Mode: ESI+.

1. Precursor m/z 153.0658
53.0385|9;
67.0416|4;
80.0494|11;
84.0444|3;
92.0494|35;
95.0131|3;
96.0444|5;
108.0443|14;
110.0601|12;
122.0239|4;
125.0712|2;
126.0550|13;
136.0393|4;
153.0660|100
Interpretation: Level 3: C7H8N2O2 | [M+H]+ | c1cn(C)cc(C(=N)O)c1=O or isomer Alternative with the same formula: N1-Methyl-2-pyridone-5-carboxamide (Cn1cc(C(=N)O)ccc1=O). (Organoheterocyclic compounds > Pyridines and derivatives). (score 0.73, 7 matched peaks). Elutes at 10.7 min.
Peak formulas, by exact mass: 153.0660 C7H9N2O2+ precursor | 136.0393 C7H6NO2+ (loss of NH3) | 108.0443 C6H6NO+ (loss of CH3NO) | 95.0131 C5H3O2+ (loss of C2H6N2) | 92.0494 C6H6N+ (loss of CH3NO2) | 84.0444 C4H6NO+ (loss of C3H3NO) | 80.0494 C5H6N+ (loss of C2H3NO2) | 53.0385 C4H5+

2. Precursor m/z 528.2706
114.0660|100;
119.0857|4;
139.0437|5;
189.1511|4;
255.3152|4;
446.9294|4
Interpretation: No annotation. Elutes at 10.0 min.

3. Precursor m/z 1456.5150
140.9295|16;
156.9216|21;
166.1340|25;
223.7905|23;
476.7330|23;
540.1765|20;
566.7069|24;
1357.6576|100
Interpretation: No confident match or formula. Elutes at 9.8 min.

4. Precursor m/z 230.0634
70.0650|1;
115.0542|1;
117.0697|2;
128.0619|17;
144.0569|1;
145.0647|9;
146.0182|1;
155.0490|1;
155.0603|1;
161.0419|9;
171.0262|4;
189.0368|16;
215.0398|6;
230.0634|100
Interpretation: Composition C13H12NOS+; not identified further. Likely class: Benzothiazoles. Elutes at 9.1 min.
Peak formulas, by exact mass: 230.0634 C13H12NOS+ precursor | 215.0398 C12H9NOS+• | 189.0368 C11H9OS+ (loss of C2H3N) | 171.0262 C11H7S+ (loss of C2H5NO) | 161.0419 C10H9S+ (loss of C3H3NO) | 155.0490 C11H7O+ (loss of C2H5NS) | 145.0647 C10H9O+ (loss of C3H3NS) | 128.0619 C10H8+• | 117.0697 C9H9+ | 115.0542 C9H7+

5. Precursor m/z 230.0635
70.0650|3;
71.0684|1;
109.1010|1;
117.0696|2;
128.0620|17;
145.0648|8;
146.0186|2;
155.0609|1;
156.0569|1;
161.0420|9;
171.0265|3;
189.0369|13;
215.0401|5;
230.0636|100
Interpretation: Composition C13H12NOS+; not identified further. Likely class: Benzothiazoles. Elutes at 9.2 min.
Peak formulas, by exact mass: 230.0636 C13H12NOS+ precursor | 215.0401 C12H9NOS+• | 189.0369 C11H9OS+ (loss of C2H3N) | 171.0265 C11H7S+ (loss of C2H5NO) | 161.0420 C10H9S+ (loss of C3H3NO) | 145.0648 C10H9O+ (loss of C3H3NS) | 128.0620 C10H8+• | 117.0696 C9H9+

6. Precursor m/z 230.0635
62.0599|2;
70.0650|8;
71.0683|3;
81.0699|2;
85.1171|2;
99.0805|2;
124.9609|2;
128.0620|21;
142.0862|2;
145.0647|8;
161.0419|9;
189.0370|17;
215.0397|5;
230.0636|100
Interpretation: Composition C13H12NOS+; not identified further. Elutes at 9.4 min.
Peak formulas, by exact mass: 230.0636 C13H12NOS+ precursor | 215.0397 C12H9NOS+• | 189.0370 C11H9OS+ (loss of C2H3N) | 161.0419 C10H9S+ (loss of C3H3NO) | 145.0647 C10H9O+ (loss of C3H3NS) | 128.0620 C10H8+•

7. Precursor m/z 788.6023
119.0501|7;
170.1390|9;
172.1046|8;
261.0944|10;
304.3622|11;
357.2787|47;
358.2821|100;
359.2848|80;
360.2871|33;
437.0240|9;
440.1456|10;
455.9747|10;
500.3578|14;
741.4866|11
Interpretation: Unknown. Elutes at 9.0 min.

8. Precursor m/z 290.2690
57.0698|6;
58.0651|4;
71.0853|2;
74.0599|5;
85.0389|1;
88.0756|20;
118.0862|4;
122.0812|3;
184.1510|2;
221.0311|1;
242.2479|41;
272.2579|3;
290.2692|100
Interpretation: Ion C16H36NO3+, likely [M+H]+ of C16H35NO3; structure open. Likely class: Organonitrogen compounds. Elutes at 9.7 min.
Peak formulas, by exact mass: 290.2692 C16H36NO3+ precursor | 272.2579 C16H34NO2+ (loss of H2O) | 242.2479 C15H32NO+ (loss of CH4O2) | 122.0812 C4H12NO3+ | 118.0862 C5H12NO2+ | 88.0756 C4H10NO+ | 74.0599 C3H8NO+ | 71.0853 C5H11+ | 58.0651 C3H8N+ | 57.0698 C4H9+
Ranked candidates for C16H35NO3 [M+H]+: N,N-bis(2-hydroxyethyl)dodecan-1-amine oxide, CCCCCCCCCCCC[N+]([O-])(CCO)CCO, p=49% | something else, p=51%

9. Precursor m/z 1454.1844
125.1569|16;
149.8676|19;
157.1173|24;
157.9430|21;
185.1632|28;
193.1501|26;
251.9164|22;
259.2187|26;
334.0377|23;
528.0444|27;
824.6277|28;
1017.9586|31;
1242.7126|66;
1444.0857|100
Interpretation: Unassigned. Elutes at 9.5 min.

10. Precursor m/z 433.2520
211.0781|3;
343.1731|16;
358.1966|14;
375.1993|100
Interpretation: Not annotated. Elutes at 9.9 min.

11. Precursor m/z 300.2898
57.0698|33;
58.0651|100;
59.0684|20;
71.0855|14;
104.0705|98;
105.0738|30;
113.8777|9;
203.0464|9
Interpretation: Composition C18H38NO2+; not identified further. Elutes at 10.6 min.
Peak formulas, by exact mass: 104.0705 C4H10NO2+ | 71.0855 C5H11+ | 58.0651 C3H8N+ | 57.0698 C4H9+
Ranked candidates: laurcetium, CCCCCCCCCCCC[N+](C)(C)CC(=O)OCC as [M]+, p=6% | carboxymethyl-dimethyl-tetradecylazanium, CCCCCCCCCCCCCC[N+](C)(C)CC(=O)O as [M+H]+, p=4% | something else, p=90%

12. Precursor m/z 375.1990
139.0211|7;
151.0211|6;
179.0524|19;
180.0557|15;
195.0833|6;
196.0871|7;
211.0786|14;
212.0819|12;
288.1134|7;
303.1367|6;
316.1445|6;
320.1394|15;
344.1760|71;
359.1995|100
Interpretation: Unassigned. Elutes at 9.9 min.

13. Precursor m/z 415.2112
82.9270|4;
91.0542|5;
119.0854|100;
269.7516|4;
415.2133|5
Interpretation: Composition C24H31O6+; not identified further. Elutes at 10.6 min.
Peak formulas, by exact mass: 415.2133 C24H31O6+ precursor | 119.0854 C9H11+ | 91.0542 C7H7+
Ranked candidates for C24H32O7 [M+H-H2O]+: Schizandrin, COc1cc2c(c(OC)c1OC)-c1c(cc(OC)c(OC)c1OC)CC(C)(O)C(C)C2, p=30% | something else, p=70%

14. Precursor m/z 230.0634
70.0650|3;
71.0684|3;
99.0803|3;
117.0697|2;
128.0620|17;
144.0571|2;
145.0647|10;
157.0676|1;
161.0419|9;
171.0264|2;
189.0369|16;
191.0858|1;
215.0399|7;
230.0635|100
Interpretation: Composition C13H12NOS+; not identified further. Elutes at 9.3 min.
Peak formulas, by exact mass: 230.0635 C13H12NOS+ precursor | 215.0399 C12H9NOS+• | 189.0369 C11H9OS+ (loss of C2H3N) | 171.0264 C11H7S+ (loss of C2H5NO) | 161.0419 C10H9S+ (loss of C3H3NO) | 145.0647 C10H9O+ (loss of C3H3NS) | 144.0571 C10H8O+• | 128.0620 C10H8+• | 117.0697 C9H9+

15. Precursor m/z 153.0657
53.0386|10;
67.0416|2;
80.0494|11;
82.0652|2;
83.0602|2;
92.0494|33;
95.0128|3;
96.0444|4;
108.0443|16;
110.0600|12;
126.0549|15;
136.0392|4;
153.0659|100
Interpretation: C7H8N2O2, [M+H]+: O=c1ccn(C)cc1C(=N)O or an isomer (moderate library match). (Pyridines and derivatives). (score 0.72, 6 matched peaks). Elutes at 10.5 min.
Peak formulas, by exact mass: 153.0659 C7H9N2O2+ precursor | 136.0392 C7H6NO2+ (loss of NH3) | 108.0443 C6H6NO+ (loss of CH3NO) | 95.0128 C5H3O2+ (loss of C2H6N2) | 92.0494 C6H6N+ (loss of CH3NO2) | 80.0494 C5H6N+ (loss of C2H3NO2) | 53.0386 C4H5+

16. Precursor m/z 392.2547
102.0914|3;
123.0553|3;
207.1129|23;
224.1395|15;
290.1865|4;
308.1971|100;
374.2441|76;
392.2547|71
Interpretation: Composition C21H34N3O4+; not identified further. Likely class: Benzene and substituted derivatives. Elutes at 10.4 min.
Peak formulas, by exact mass: 392.2547 C21H34N3O4+ precursor | 374.2441 C21H32N3O3+ (loss of H2O) | 308.1971 C16H26N3O3+ (loss of C5H8O) | 290.1865 C16H24N3O2+ | 224.1395 C11H18N3O2+ | 207.1129 C11H15N2O2+

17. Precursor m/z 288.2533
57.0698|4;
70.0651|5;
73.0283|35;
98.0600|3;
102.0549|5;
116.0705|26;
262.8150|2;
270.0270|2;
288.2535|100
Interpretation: Composition C16H34NO3+; not identified further. Elutes at 10.1 min.
Peak formulas, by exact mass: 288.2535 C16H34NO3+ precursor | 116.0705 C5H10NO2+ | 102.0549 C4H8NO2+ | 98.0600 C5H8NO+ | 73.0283 C3H5O2+ | 70.0651 C4H8N+ | 57.0698 C4H9+

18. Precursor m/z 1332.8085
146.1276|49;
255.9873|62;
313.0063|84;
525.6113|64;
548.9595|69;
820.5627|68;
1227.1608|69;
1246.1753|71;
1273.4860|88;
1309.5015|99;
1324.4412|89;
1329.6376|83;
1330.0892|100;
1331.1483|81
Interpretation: No confident match or formula. Elutes at 9.4 min.

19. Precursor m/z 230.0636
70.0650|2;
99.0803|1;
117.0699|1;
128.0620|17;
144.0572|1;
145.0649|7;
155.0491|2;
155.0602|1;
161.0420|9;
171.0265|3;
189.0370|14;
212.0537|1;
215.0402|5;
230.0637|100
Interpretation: Composition C13H12NOS+; not identified further. Likely class: Benzothiazoles. Elutes at 9.2 min.
Peak formulas, by exact mass: 230.0637 C13H12NOS+ precursor | 215.0402 C12H9NOS+• | 189.0370 C11H9OS+ (loss of C2H3N) | 171.0265 C11H7S+ (loss of C2H5NO) | 161.0420 C10H9S+ (loss of C3H3NO) | 155.0491 C11H7O+ (loss of C2H5NS) | 145.0649 C10H9O+ (loss of C3H3NS) | 128.0620 C10H8+• | 117.0699 C9H9+

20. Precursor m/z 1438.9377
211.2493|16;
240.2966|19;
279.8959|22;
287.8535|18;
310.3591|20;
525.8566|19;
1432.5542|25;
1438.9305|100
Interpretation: Unknown. Elutes at 9.2 min.

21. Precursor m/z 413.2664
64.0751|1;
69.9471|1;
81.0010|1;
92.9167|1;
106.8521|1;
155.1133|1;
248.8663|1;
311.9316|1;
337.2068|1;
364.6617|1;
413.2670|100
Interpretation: No confident match or formula. Elutes at 8.9 min.

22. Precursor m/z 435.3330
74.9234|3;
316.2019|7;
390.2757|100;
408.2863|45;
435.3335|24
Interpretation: No confident match or formula. Elutes at 8.9 min.

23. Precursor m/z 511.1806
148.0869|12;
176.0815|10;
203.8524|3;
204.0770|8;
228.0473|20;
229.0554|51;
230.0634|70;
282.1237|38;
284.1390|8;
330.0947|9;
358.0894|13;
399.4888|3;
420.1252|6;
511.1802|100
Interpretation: Not annotated. Elutes at 9.0 min.

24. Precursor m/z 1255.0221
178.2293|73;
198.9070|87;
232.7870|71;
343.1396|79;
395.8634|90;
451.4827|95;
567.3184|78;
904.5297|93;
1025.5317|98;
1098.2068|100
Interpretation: Unknown. Elutes at 9.8 min.

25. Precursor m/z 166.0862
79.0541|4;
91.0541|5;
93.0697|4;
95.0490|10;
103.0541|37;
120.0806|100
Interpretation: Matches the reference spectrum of Phenylalanine. Formula C9H11NO2, ion [M+H]+, structure NC(Cc1ccccc1)C(=O)O. Compound class: Organic acids and derivatives / Carboxylic acids and derivatives. Elutes at 10.8 min.
Peak formulas, by exact mass: 120.0806 C8H10N+ phenylalanine immonium | 103.0541 C8H7+ (loss of CH5NO2) | 95.0490 C6H7O+ (loss of C3H5NO) | 93.0697 C7H9+ (loss of C2H3NO2) | 91.0541 C7H7+ benzyl/tropylium | 79.0541 C6H7+ (loss of C3H5NO2)

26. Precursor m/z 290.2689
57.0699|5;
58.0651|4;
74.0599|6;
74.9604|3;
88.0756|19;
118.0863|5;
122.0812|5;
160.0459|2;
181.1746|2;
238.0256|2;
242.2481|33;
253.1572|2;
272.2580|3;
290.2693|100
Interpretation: Composition C16H36NO3+; not identified further. Likely class: Organonitrogen compounds. Elutes at 9.7 min.
Peak formulas, by exact mass: 290.2693 C16H36NO3+ precursor | 272.2580 C16H34NO2+ (loss of H2O) | 242.2481 C15H32NO+ (loss of CH4O2) | 122.0812 C4H12NO3+ | 118.0863 C5H12NO2+ | 88.0756 C4H10NO+ | 74.0599 C3H8NO+ | 58.0651 C3H8N+ | 57.0699 C4H9+

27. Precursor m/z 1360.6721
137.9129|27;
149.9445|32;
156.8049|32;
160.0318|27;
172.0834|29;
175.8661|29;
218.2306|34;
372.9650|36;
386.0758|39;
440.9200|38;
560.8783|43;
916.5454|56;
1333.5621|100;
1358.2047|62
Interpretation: Unassigned. Elutes at 9.8 min.

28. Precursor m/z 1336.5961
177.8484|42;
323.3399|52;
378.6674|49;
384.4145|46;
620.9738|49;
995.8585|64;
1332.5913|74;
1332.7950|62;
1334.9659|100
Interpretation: Unknown. Elutes at 9.5 min.

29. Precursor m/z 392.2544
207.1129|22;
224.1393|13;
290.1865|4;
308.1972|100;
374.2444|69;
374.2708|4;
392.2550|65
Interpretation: Composition C21H34N3O4+; not identified further. Likely class: Benzene and substituted derivatives. Elutes at 10.5 min.
Peak formulas, by exact mass: 392.2550 C21H34N3O4+ precursor | 374.2444 C21H32N3O3+ (loss of H2O) | 308.1972 C16H26N3O3+ (loss of C5H8O) | 224.1393 C11H18N3O2+ | 207.1129 C11H15N2O2+

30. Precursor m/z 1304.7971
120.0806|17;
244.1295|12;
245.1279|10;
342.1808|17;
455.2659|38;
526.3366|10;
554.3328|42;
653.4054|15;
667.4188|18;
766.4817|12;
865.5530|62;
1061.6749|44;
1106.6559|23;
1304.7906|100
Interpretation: No confident match or formula. Elutes at 8.3 min.

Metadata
Source: Bifidobacterium longum
Instrument: Orbitrap Fusion Lumos
Preparation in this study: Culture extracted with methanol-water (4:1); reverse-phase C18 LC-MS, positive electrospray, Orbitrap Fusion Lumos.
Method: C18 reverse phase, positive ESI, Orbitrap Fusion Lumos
Material: culture
Time: 8 hours
Treatment: cholic acid and deoxycholic acid without GR-7
Extract: methanol-water (4:1)
Title: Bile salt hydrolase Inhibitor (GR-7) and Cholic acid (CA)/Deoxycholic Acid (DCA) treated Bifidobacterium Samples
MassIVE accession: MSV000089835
